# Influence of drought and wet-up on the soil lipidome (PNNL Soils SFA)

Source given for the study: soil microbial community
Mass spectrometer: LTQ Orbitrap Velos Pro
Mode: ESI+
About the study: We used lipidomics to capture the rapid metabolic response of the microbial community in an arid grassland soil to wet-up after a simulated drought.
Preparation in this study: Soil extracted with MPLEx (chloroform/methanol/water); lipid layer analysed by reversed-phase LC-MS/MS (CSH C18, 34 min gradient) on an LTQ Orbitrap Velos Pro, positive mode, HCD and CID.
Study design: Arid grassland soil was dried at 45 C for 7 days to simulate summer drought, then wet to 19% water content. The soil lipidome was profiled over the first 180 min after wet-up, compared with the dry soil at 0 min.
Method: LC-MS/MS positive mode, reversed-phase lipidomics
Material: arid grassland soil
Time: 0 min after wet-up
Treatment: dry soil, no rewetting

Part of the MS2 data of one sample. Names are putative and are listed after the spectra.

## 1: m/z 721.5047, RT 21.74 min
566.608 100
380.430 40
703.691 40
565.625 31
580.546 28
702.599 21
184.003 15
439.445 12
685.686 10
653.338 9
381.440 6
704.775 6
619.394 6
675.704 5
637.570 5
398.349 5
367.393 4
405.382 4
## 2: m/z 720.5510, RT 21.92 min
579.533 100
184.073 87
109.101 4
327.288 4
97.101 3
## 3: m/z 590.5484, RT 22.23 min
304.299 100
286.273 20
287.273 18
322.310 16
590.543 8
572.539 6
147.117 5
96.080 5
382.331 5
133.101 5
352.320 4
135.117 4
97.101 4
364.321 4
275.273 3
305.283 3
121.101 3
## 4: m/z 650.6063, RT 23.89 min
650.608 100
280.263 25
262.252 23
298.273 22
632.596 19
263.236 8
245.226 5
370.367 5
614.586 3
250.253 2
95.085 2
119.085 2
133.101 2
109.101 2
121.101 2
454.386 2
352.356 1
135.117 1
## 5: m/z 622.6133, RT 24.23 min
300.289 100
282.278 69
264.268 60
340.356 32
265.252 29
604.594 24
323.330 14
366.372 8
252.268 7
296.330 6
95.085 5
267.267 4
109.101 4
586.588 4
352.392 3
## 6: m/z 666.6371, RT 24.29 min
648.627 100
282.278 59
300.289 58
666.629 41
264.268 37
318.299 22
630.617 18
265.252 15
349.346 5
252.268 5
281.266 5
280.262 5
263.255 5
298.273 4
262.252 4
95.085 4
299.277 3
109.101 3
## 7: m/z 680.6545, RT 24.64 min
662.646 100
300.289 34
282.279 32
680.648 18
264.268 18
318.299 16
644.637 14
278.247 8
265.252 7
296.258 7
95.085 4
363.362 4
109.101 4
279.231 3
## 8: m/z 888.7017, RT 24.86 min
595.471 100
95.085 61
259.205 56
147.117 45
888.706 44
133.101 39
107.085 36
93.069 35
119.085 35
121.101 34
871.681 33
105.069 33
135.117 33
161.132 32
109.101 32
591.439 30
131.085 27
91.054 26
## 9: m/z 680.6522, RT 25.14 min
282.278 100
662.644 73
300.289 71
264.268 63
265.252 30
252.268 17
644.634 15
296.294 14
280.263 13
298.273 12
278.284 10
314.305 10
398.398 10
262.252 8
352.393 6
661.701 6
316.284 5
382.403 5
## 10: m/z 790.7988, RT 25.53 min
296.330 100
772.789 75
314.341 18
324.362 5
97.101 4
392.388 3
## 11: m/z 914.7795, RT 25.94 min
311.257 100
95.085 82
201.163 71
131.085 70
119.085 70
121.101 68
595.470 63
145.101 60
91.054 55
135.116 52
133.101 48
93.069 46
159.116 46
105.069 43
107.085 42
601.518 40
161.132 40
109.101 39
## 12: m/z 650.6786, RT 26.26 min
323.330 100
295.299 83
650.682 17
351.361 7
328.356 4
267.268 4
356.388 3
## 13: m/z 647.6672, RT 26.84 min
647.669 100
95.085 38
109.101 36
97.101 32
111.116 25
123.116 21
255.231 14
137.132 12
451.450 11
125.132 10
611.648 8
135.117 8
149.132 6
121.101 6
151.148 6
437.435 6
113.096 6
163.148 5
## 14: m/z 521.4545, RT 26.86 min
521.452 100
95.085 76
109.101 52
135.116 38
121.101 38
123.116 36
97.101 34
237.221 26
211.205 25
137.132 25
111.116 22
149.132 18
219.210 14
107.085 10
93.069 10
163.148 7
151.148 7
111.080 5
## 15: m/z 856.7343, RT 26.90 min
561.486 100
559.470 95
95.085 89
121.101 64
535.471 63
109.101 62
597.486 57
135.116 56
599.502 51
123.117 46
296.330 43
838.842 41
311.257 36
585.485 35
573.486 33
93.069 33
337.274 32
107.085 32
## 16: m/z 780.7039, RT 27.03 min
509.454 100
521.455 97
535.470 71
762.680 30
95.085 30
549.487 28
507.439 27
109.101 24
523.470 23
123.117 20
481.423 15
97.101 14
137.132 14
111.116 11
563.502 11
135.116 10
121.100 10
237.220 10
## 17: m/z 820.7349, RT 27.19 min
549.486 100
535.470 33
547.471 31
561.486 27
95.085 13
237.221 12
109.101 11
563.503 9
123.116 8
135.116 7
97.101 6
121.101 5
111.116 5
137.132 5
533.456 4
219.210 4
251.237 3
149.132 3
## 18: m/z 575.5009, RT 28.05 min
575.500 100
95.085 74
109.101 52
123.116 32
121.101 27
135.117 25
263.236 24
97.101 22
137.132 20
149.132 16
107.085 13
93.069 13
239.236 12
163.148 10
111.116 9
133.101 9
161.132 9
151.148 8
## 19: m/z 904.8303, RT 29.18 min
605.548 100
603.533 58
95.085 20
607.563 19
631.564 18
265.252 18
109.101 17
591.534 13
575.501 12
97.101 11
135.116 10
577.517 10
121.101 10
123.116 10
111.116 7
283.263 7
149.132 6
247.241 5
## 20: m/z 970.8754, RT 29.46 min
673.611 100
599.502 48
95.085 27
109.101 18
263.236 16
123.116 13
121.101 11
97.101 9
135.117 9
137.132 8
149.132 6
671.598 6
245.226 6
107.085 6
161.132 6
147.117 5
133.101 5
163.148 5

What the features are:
1 (721.5047): No confident match or formula.
2 (720.5510): Ion formula C39H79NO8P+; adduct and structure open.
Annotated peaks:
  109.101 C8H13+
  184.073 C5H15NO4P+
  579.533 C37H71O4+
3 (590.5484): Ion formula C38H72NO3+; adduct and structure open.
Annotated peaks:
  96.080 C6H10N+
  133.101 C10H13+
  147.117 C11H15+
  286.273 C17H36NO2+
  287.273 C21H35+
  304.299 C21H38N+
  322.310 C21H40NO+
  382.331 C23H44NO3+
  572.539 C38H70NO2+ (H2O lost)
  590.543 C38H72NO3+ (precursor)
4 (650.6063): Ion formula C41H80NO4+; adduct and structure open.
Annotated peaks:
  95.085 C7H11+
  109.101 C8H13+
  119.085 C9H11+
  121.101 C9H13+
  133.101 C10H13+
  135.117 C10H15+
  245.226 C18H29+
  250.253 C17H32N+
  262.252 C18H32N+
  263.236 C18H31O+
  280.263 C18H34NO+
  298.273 C18H36NO2+
  352.356 C23H46NO+
  370.367 C23H48NO2+
  454.386 C27H52NO4+
  614.586 C41H76NO2+ (2 H2O lost)
  632.596 C41H78NO3+ (H2O lost)
  650.608 C41H80NO4+ (precursor)
5 (622.6133): Fragments are those of a ceramide. Mass fits Cer 18:1;O2/22:0, C40H79NO3, as [M+H]+. Double-bond positions are not determined.
Annotated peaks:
  95.085 C7H11+
  109.101 C8H13+
  252.268 C17H34N+
  264.268 C18H34N+
  265.252 C18H33O+
  267.267 C18H35O+
  282.278 C18H36NO+
  296.330 C20H42N+
  300.289 C18H38NO2+
  323.330 C22H43O+
  340.356 C22H46NO+
  366.372 C24H48NO+
6 (666.6371): Ion formula C42H84NO4+; adduct and structure open. Class: Sphingolipids.
Annotated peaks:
  252.268 C17H34N+
  264.268 C18H34N+
  265.252 C18H33O+
  280.262 C18H34NO+
  282.278 C18H36NO+
  300.289 C18H38NO2+
  318.299 C18H40NO3+
  349.346 C24H45O+
  630.617 C42H80NO2+ (2 H2O lost)
  648.627 C42H82NO3+ (H2O lost)
7 (680.6545): C43H86NO4+; most likely C43H85NO4 as [M+H]+. No structure assigned. Class: Sphingolipids.
Annotated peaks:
  95.085 C7H11+
  264.268 C18H34N+
  265.252 C18H33O+
  278.247 C18H32NO+
  282.279 C18H36NO+
  296.258 C18H34NO2+
  300.289 C18H38NO2+
  318.299 C18H40NO3+
  363.362 C25H47O+
  662.646 C43H84NO3+ (H2O lost)
  680.648 C43H86NO4+ (precursor)
8 (888.7017): Lipid: TG 54:10 (C57H90O6, [M+NH4]+). Only the total of carbons and double bonds is known.
Annotated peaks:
  91.054 C7H7+
  93.069 C7H9+
  95.085 C7H11+
  105.069 C8H9+
  107.085 C8H11+
  109.101 C8H13+
  119.085 C9H11+
  121.101 C9H13+
  131.085 C10H11+
  133.101 C10H13+
  135.117 C10H15+
  147.117 C11H15+
  161.132 C12H17+
  259.205 C18H27O+
  591.439 C39H59O4+
  595.471 C39H63O4+
  871.681 C57H91O6+ (NH3 lost)
  888.706 C57H94NO6+ (precursor)
9 (680.6522): Ion formula C43H86NO4+; adduct and structure open.
Annotated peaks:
  252.268 C17H34N+
  262.252 C18H32N+
  264.268 C18H34N+
  265.252 C18H33O+
  278.284 C19H36N+
  280.263 C18H34NO+
  282.278 C18H36NO+
  296.294 C19H38NO+
  298.273 C18H36NO2+
  300.289 C18H38NO2+
  314.305 C19H40NO2+
  316.284 C18H38NO3+
  352.393 C24H50N+
  382.403 C25H52NO+
  398.398 C25H52NO2+
  644.634 C43H82NO2+ (2 H2O lost)
  662.644 C43H84NO3+ (H2O lost)
10 (790.7988): C52H104NO3+; most likely C52H103NO3 as [M+H]+. No structure assigned.
Annotated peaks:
  296.330 C20H42N+
  314.341 C20H44NO+
  324.362 C22H46N+
  772.789 C52H102NO2+ (H2O lost)
11 (914.7795): Formula C57H100O7 ([M+NH4]+), rings plus double bonds: 8. No structure assigned.
Annotated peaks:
  91.054 C7H7+
  93.069 C7H9+
  95.085 C7H11+
  105.069 C8H9+
  107.085 C8H11+
  109.101 C8H13+
  119.085 C9H11+
  121.101 C9H13+
  131.085 C10H11+
  133.101 C10H13+
  135.116 C10H15+
  145.101 C11H13+
  159.116 C12H15+
  161.132 C12H17+
  201.163 C15H21+
  311.257 C19H35O3+
  601.518 C39H69O4+
12 (650.6786): Best ion formula, uncertain: C43H88NO2+.
Annotated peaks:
  295.299 C20H39O+
  323.330 C22H43O+
  328.356 C21H46NO+
  351.361 C24H47O+
  650.682 C43H88NO2+ (precursor)
13 (647.6672): Ion formula C44H87O2+; adduct and structure open.
Annotated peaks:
  95.085 C7H11+
  97.101 C7H13+
  109.101 C8H13+
  111.116 C8H15+
  113.096 C7H13O+
  121.101 C9H13+
  123.116 C9H15+
  125.132 C9H17+
  135.117 C10H15+
  137.132 C10H17+
  149.132 C11H17+
  151.148 C11H19+
  163.148 C12H19+
  255.231 C16H31O2+
  437.435 C29H57O2+
  451.450 C30H59O2+
  611.648 C44H83+ (2 H2O lost)
  647.669 C44H87O2+ (precursor)
14 (521.4545): Ion formula C33H61O4+; adduct and structure open.
Annotated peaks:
  93.069 C7H9+
  95.085 C7H11+
  97.101 C7H13+
  107.085 C8H11+
  109.101 C8H13+
  111.080 C7H11O+
  111.116 C8H15+
  121.101 C9H13+
  123.116 C9H15+
  135.116 C10H15+
  137.132 C10H17+
  149.132 C11H17+
  151.148 C11H19+
  163.148 C12H19+
  211.205 C14H27O+
  219.210 C16H27+
  237.221 C16H29O+
  521.452 C33H61O4+ (precursor)
15 (856.7343): Ion formula C54H98NO6+; adduct and structure open.
Annotated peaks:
  93.069 C7H9+
  95.085 C7H11+
  107.085 C8H11+
  109.101 C8H13+
  121.101 C9H13+
  123.117 C9H15+
  135.116 C10H15+
  296.330 C20H42N+
  311.257 C19H35O3+
  337.274 C21H37O3+
  535.471 C34H63O4+
  559.470 C36H63O4+
  561.486 C36H65O4+
  573.486 C37H65O4+
  585.485 C38H65O4+
  597.486 C39H65O4+
  599.502 C39H67O4+
16 (780.7039): triacylglycerol; TG 45:1; C48H90O6; [M+NH4]+. Sum composition; the individual chains are not resolved.
Annotated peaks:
  95.085 C7H11+
  97.101 C7H13+
  109.101 C8H13+
  111.116 C8H15+
  121.100 C9H13+
  123.117 C9H15+
  135.116 C10H15+
  137.132 C10H17+
  237.220 C16H29O+
  481.423 C30H57O4+
  507.439 C32H59O4+
  509.454 C32H61O4+
  521.455 C33H61O4+
  523.470 C33H63O4+
  535.470 C34H63O4+
  549.487 C35H65O4+
  563.502 C36H67O4+
17 (820.7349): Level 3: TG 48:2 | C51H94O6 | [M+NH4]+.
Annotated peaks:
  95.085 C7H11+
  97.101 C7H13+
  109.101 C8H13+
  111.116 C8H15+
  121.101 C9H13+
  123.116 C9H15+
  135.116 C10H15+
  137.132 C10H17+
  237.221 C16H29O+
  533.456 C34H61O4+
  535.470 C34H63O4+
  547.471 C35H63O4+
  549.486 C35H65O4+
  561.486 C36H65O4+
  563.503 C36H67O4+
18 (575.5009): Ion formula C37H67O4+; adduct and structure open.
Annotated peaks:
  93.069 C7H9+
  95.085 C7H11+
  97.101 C7H13+
  107.085 C8H11+
  109.101 C8H13+
  111.116 C8H15+
  121.101 C9H13+
  123.116 C9H15+
  133.101 C10H13+
  135.117 C10H15+
  137.132 C10H17+
  149.132 C11H17+
  151.148 C11H19+
  161.132 C12H17+
  163.148 C12H19+
  239.236 C16H31O+
  263.236 C18H31O+
  575.500 C37H67O4+ (precursor)
19 (904.8303): Lipid: TG 54:2 (C57H106O6, [M+NH4]+). Sum composition; the individual chains are not resolved.
Annotated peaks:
  95.085 C7H11+
  97.101 C7H13+
  109.101 C8H13+
  111.116 C8H15+
  121.101 C9H13+
  123.116 C9H15+
  135.116 C10H15+
  149.132 C11H17+
  247.241 C18H31+
  265.252 C18H33O+
  283.263 C18H35O2+
  575.501 C37H67O4+
  577.517 C37H69O4+
  591.534 C38H71O4+
  603.533 C39H71O4+
  605.548 C39H73O4+
  607.563 C39H75O4+
  631.564 C41H75O4+
20 (970.8754): triacylglycerol; TG 59:4; C62H112O6; [M+NH4]+. Only the total of carbons and double bonds is known.
Annotated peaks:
  95.085 C7H11+
  97.101 C7H13+
  107.085 C8H11+
  109.101 C8H13+
  121.101 C9H13+
  123.116 C9H15+
  133.101 C10H13+
  135.117 C10H15+
  137.132 C10H17+
  147.117 C11H15+
  149.132 C11H17+
  161.132 C12H17+
  163.148 C12H19+
  245.226 C18H29+
  263.236 C18H31O+
  599.502 C39H67O4+
  671.598 C44H79O4+
  673.611 C44H81O4+
